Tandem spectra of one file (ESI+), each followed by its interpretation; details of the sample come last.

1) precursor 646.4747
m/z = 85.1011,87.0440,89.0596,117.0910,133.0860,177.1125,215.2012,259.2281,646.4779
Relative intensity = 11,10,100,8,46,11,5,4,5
label = C6H13+,C4H7O2+,C4H9O2+,C6H13O2+,C6H13O3+,C8H17O4+,C13H27O2+,-,C31H68NO12+ (precursor)
Level 3: related to the [M+NH4]+ ion of Polidocanol, CCCCCCCCCCCCOCCOCCOCCOCCOCCOCCOCCOCCOCCO, with +CH2O2 (+46.0055 Da). (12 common, 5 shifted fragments) Likely C31H64O12, observed as [M+NH4]+. The formula is firmer than the structure. RT 587 s.

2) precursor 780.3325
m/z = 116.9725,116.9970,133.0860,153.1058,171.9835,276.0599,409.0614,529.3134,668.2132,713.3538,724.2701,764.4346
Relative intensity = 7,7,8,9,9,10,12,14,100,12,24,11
Unknown. RT 588 s.

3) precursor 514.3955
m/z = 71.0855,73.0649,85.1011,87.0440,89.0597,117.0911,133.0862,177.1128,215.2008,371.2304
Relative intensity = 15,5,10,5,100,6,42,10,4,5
label = C5H11+,C4H9O+,C6H13+,C4H7O2+,C4H9O2+,C6H13O2+,C6H13O3+,C8H17O4+,C13H27O2+,-
Ion C25H56NO9+, likely [M+NH4]+ of C25H52O9; structure open. RT 589 s.
Ranked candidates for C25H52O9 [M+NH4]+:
  CCCCCCCCCOCCOCCOCCOCCOCCOCCOCCOCCO: 46%
  CC(C)CCCCCCOCCOCCOCCOCCOCCOCCOCCOCCO (in silico): 3%
  not listed: 51%

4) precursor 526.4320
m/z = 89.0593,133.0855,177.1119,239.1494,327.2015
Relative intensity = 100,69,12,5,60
label = -,-,-,C10H23O6+,C14H31O8+
Ion C27H60NO8+, likely [M+NH4]+ of C27H56O8; structure open. RT 590 s.
Ranked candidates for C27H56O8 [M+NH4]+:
  CCCCCCCCCCCCCOCCOCCOCCOCCOCCOCCOCCO: 19%
  CCCCCCCCCCCC(C)OCCOCCOCCOCCOCCOCCOCCO (in silico): 10%
  not listed: 71%

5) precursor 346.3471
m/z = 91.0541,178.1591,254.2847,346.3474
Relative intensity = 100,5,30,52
label = C7H7+,C12H20N+,C17H36N+,C24H44N+ (precursor)
Ion C24H44N+, likely [M]+ of C24H44N; structure open. Likely class: Benzene and substituted derivatives. RT 593 s.
Ranked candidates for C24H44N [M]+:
  benzyl-dimethyl-pentadecylazanium, CCCCCCCCCCCCCCC[N+](C)(C)Cc1ccccc1: 45%
  benzyl-bis(2-ethylhexyl)-methylazanium, CCCCC(CC)C[N+](C)(Cc1ccccc1)CC(CC)CCCC: 3%
  not listed: 52%

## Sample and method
Species: Escherichia coli
Instrument: Orbitrap ID-X
Preparation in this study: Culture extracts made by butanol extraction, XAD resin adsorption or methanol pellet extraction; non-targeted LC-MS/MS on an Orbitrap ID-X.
Method: Orbitrap ID-X LC-MS/MS
Extract: butanol
Genotype: empty vector control
Project: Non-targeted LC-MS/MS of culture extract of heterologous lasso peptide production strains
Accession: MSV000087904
